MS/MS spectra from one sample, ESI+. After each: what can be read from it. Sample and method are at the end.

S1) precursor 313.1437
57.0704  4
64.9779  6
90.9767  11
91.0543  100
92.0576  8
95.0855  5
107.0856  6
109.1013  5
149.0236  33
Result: [M+H]+ of C19H20O4: Benzyl butyl phthalate, CCCCOC(=O)c1ccccc1C(=O)OCc1ccccc1, or an isomer much like it. Likely class: Benzene and substituted derivatives. RT = 5.7 min.
Fragment ions: 57.0704 C4H9+ | 91.0543 C7H7+ | 95.0855 C7H11+ | 107.0856 C8H11+ | 109.1013 C8H13+ | 149.0236 C8H5O3+
Structure candidates for C19H20O4 [M+H]+, most likely first: Benzyl butyl phthalate, CCCCOC(=O)c1ccccc1C(=O)OCc1ccccc1 0.90 | something else 0.10

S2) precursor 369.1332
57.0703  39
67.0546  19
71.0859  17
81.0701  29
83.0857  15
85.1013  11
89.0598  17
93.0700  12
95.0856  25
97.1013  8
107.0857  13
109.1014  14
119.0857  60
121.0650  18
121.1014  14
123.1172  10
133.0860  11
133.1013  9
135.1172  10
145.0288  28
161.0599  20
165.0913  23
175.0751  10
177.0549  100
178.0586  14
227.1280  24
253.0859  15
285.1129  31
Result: Likely formula C21H20O6 ([M+H]+, ion C21H21O6+). RT = 6.0 min.
Fragment ions: 57.0703 C4H9+ | 67.0546 C5H7+ | 71.0859 C5H11+ | 81.0701 C6H9+ | 83.0857 C6H11+ | 85.1013 C6H13+ | 93.0700 C7H9+ | 95.0856 C7H11+ | 97.1013 C7H13+ | 107.0857 C8H11+ | 109.1014 C8H13+ | 119.0857 C9H11+ | 121.0650 C8H9O+ | 121.1014 C9H13+ | 123.1172 C9H15+ | 133.1013 C10H13+ | 135.1172 C10H15+ | 145.0288 C9H5O2+ | 161.0599 C10H9O2+ | 165.0913 C10H13O2+ | 175.0751 C11H11O2+ | 177.0549 C10H9O3+ | 253.0859 C16H13O3+ | 285.1129 C17H17O4+
Structure candidates for C21H20O6 [M+H]+, most likely first: curcumin, COc1cc(C=CC(=O)CC(=O)C=Cc2ccc(O)c(OC)c2)ccc1O 0.14 | COc1ccc(C=CC(=O)CC(=O)C=Cc2cccc(OC)c2O)cc1O 0.03 | COc1ccc(C=CC(=O)CC(=O)C=Cc2cccc(O)c2OC)cc1O 0.03 | something else 0.80

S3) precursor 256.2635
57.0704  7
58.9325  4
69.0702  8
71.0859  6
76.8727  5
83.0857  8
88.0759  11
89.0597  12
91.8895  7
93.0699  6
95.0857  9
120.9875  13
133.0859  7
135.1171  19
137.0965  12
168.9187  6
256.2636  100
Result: Ion formula C16H34NO+; adduct and structure open. RT = 6.5 min.
Fragment ions: 57.0704 C4H9+ | 69.0702 C5H9+ | 71.0859 C5H11+ | 83.0857 C6H11+ | 88.0759 C4H10NO+ | 93.0699 C7H9+ | 95.0857 C7H11+ | 135.1171 C10H15+ | 256.2636 C16H34NO+ precursor
Structure candidates for C16H33NO [M+H]+, most likely first: Palmitamide, CCCCCCCCCCCCCCCC(N)=O 0.25 | something else 0.75

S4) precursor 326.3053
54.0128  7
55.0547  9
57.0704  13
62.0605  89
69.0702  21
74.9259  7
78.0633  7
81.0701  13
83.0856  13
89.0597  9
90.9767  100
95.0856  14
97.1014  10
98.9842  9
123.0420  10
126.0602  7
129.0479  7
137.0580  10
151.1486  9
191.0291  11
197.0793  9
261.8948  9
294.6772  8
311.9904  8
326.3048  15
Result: NAE 18:1, C20H39NO2, [M+H]+; N-acylethanolamine by its class-specific fragments. RT = 6.4 min.
Fragment ions: 55.0547 C4H7+ | 57.0704 C4H9+ | 62.0605 C2H8NO+ | 69.0702 C5H9+ | 81.0701 C6H9+ | 83.0856 C6H11+ | 95.0856 C7H11+ | 97.1014 C7H13+ | 151.1486 C11H19+ | 326.3048 C20H40NO2+ precursor

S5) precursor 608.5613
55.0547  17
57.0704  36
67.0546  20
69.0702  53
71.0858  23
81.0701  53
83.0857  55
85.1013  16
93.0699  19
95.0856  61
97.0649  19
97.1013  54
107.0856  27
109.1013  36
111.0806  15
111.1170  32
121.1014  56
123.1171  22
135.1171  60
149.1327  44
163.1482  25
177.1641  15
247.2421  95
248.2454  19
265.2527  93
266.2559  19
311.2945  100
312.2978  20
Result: Ion formula C38H74NO4+; adduct and structure open. RT = 7.1 min.
Fragment ions: 55.0547 C4H7+ | 57.0704 C4H9+ | 67.0546 C5H7+ | 69.0702 C5H9+ | 71.0858 C5H11+ | 81.0701 C6H9+ | 83.0857 C6H11+ | 85.1013 C6H13+ | 93.0699 C7H9+ | 95.0856 C7H11+ | 97.0649 C6H9O+ | 97.1013 C7H13+ | 107.0856 C8H11+ | 109.1013 C8H13+ | 111.0806 C7H11O+ | 111.1170 C8H15+ | 121.1014 C9H13+ | 123.1171 C9H15+ | 135.1171 C10H15+ | 149.1327 C11H17+ | 163.1482 C12H19+ | 177.1641 C13H21+ | 247.2421 C18H31+ | 265.2527 C18H33O+ | 311.2945 C20H39O2+

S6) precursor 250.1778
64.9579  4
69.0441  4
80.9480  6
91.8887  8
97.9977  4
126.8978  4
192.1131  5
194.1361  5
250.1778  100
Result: Unknown. RT = 5.7 min

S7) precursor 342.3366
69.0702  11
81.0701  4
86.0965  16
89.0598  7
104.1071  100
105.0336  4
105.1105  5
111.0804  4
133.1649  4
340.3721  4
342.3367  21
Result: Likely formula C21H43NO2 ([M+H]+, ion C21H44NO2+). RT = 6.7 min.
Fragment ions: 69.0702 C5H9+ | 81.0701 C6H9+ | 86.0965 C5H12N+ | 104.1071 C5H14NO+ | 111.0804 C7H11O+ | 342.3367 C21H44NO2+ precursor
Structure candidates for C21H43NO2 [M+H]+, most likely first: N-[(2R)-1-hydroxy-3-methylbutan-2-yl]hexadecanamide, CCCCCCCCCCCCCCCC(=O)NC(CO)C(C)C 0.30 | something else 0.70

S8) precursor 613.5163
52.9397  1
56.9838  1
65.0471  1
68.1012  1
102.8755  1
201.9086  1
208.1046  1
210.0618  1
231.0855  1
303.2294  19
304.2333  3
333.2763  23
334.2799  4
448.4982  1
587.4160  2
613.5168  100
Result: Likely formula C38H70O4 ([M+Na]+, ion C38H70NaO4+). Another ion of the same compound would help confirm this. RT = 7.4 min.
Fragment ions: 303.2294 C18H32NaO2+ | 333.2763 C20H38NaO2+ | 613.5168 C38H70NaO4+ precursor

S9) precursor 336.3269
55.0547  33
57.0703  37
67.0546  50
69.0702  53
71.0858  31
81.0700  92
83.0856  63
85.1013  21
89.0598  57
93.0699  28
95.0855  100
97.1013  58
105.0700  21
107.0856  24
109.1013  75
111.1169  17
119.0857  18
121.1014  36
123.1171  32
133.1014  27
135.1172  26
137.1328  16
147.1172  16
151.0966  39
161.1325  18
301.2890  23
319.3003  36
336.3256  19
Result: Likely formula C22H41NO ([M+H]+, ion C22H42NO+). RT = 6.2 min.
Fragment ions: 55.0547 C4H7+ | 57.0703 C4H9+ | 67.0546 C5H7+ | 69.0702 C5H9+ | 71.0858 C5H11+ | 81.0700 C6H9+ | 83.0856 C6H11+ | 85.1013 C6H13+ | 93.0699 C7H9+ | 95.0855 C7H11+ | 97.1013 C7H13+ | 105.0700 C8H9+ | 107.0856 C8H11+ | 109.1013 C8H13+ | 111.1169 C8H15+ | 119.0857 C9H11+ | 121.1014 C9H13+ | 123.1171 C9H15+ | 133.1014 C10H13+ | 135.1172 C10H15+ | 137.1328 C10H17+ | 147.1172 C11H15+ | 161.1325 C12H17+ | 301.2890 C22H37+ | 319.3003 C22H39O+ | 336.3256 C22H42NO+ precursor

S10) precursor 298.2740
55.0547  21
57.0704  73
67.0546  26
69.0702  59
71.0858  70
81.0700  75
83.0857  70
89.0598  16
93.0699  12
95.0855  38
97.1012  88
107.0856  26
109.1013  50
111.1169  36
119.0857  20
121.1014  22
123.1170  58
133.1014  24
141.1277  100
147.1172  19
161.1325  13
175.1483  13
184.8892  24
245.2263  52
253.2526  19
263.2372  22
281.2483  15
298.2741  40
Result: Ion formula C18H36NO2+; adduct and structure open. RT = 5.6 min.
Fragment ions: 55.0547 C4H7+ | 57.0704 C4H9+ | 67.0546 C5H7+ | 69.0702 C5H9+ | 71.0858 C5H11+ | 81.0700 C6H9+ | 83.0857 C6H11+ | 93.0699 C7H9+ | 95.0855 C7H11+ | 97.1012 C7H13+ | 107.0856 C8H11+ | 109.1013 C8H13+ | 111.1169 C8H15+ | 119.0857 C9H11+ | 121.1014 C9H13+ | 123.1170 C9H15+ | 133.1014 C10H13+ | 141.1277 C9H17O+ | 147.1172 C11H15+ | 161.1325 C12H17+ | 245.2263 C18H29+ | 253.2526 C17H33O+ | 263.2372 C18H31O+ | 281.2483 C18H33O2+ | 298.2741 C18H36NO2+ precursor

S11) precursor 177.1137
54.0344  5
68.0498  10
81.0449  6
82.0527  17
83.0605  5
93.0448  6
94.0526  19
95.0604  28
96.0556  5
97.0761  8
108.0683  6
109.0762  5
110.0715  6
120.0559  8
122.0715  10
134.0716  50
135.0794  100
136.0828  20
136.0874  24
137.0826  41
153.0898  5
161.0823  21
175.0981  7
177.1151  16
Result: Ion formula C9H13N4+; adduct and structure open. Another ion of the same compound would help confirm this. RT = 8.0 min.
Fragment ions: 54.0344 C3H4N+ | 68.0498 C4H6N+ | 81.0449 C4H5N2+ | 83.0605 C4H7N2+ | 93.0448 C5H5N2+ | 94.0526 C5H6N2+• | 95.0604 C5H7N2+ | 97.0761 C5H9N2+ | 109.0762 C6H9N2+ | 110.0715 C5H8N3+ | 120.0559 C6H6N3+ | 122.0715 C6H8N3+ | 134.0716 C7H8N3+ | 135.0794 C7H9N3+• | 136.0874 C7H10N3+ | 137.0826 C6H9N4+ | 161.0823 C8H9N4+ | 177.1151 C9H13N4+ precursor

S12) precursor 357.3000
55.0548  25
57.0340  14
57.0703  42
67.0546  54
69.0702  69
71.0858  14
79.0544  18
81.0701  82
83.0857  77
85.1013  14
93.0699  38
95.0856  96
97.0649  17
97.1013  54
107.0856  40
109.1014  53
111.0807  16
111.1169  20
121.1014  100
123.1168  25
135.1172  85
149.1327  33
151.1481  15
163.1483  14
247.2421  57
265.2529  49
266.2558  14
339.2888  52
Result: [M+H]+ of MG 18:1, C21H40O4. RT = 6.7 min.
Fragment ions: 55.0548 C4H7+ | 57.0340 C3H5O+ | 57.0703 C4H9+ | 67.0546 C5H7+ | 69.0702 C5H9+ | 71.0858 C5H11+ | 79.0544 C6H7+ | 81.0701 C6H9+ | 83.0857 C6H11+ | 85.1013 C6H13+ | 93.0699 C7H9+ | 95.0856 C7H11+ | 97.0649 C6H9O+ | 97.1013 C7H13+ | 107.0856 C8H11+ | 109.1014 C8H13+ | 111.0807 C7H11O+ | 111.1169 C8H15+ | 121.1014 C9H13+ | 123.1168 C9H15+ | 135.1172 C10H15+ | 149.1327 C11H17+ | 151.1481 C11H19+ | 163.1483 C12H19+ | 247.2421 C18H31+ | 265.2529 C18H33O+

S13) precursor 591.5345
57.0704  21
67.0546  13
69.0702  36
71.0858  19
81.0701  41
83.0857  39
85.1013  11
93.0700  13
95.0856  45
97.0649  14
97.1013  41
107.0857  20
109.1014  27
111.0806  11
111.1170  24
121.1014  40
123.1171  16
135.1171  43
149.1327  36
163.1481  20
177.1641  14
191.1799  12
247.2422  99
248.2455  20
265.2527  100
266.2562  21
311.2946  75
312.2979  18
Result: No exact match. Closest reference: DG 34:1 ([M+H-H2O]+ 577.5190), shifted by +14.0157 (+CH2). (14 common, 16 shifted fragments) That gives C38H71O4+. The scaffold is a hypothesis. RT = 7.6 min.
Fragment ions: 57.0704 C4H9+ | 67.0546 C5H7+ | 69.0702 C5H9+ | 71.0858 C5H11+ | 81.0701 C6H9+ | 83.0857 C6H11+ | 85.1013 C6H13+ | 93.0700 C7H9+ | 95.0856 C7H11+ | 97.1013 C7H13+ | 107.0857 C8H11+ | 109.1014 C8H13+ | 111.0806 C7H11O+ | 111.1170 C8H15+ | 121.1014 C9H13+ | 123.1171 C9H15+ | 135.1171 C10H15+ | 149.1327 C11H17+ | 163.1481 C12H19+ | 177.1641 C13H21+ | 191.1799 C14H23+ | 247.2422 C18H31+ | 265.2527 C18H33O+

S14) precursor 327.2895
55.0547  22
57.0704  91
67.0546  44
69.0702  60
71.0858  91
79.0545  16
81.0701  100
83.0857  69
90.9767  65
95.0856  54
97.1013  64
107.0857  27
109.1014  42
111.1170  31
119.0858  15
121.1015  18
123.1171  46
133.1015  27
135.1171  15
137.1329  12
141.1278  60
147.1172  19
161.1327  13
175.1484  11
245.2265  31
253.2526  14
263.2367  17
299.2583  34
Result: Ion formula C20H39O3+; adduct and structure open. RT = 7.1 min.
Fragment ions: 55.0547 C4H7+ | 57.0704 C4H9+ | 67.0546 C5H7+ | 69.0702 C5H9+ | 71.0858 C5H11+ | 79.0545 C6H7+ | 81.0701 C6H9+ | 83.0857 C6H11+ | 95.0856 C7H11+ | 97.1013 C7H13+ | 107.0857 C8H11+ | 109.1014 C8H13+ | 111.1170 C8H15+ | 119.0858 C9H11+ | 121.1015 C9H13+ | 123.1171 C9H15+ | 133.1015 C10H13+ | 135.1171 C10H15+ | 137.1329 C10H17+ | 141.1278 C9H17O+ | 147.1172 C11H15+ | 161.1327 C12H17+ | 175.1484 C13H19+ | 245.2265 C18H29+ | 253.2526 C17H33O+ | 263.2367 C18H31O+ | 299.2583 C18H35O3+
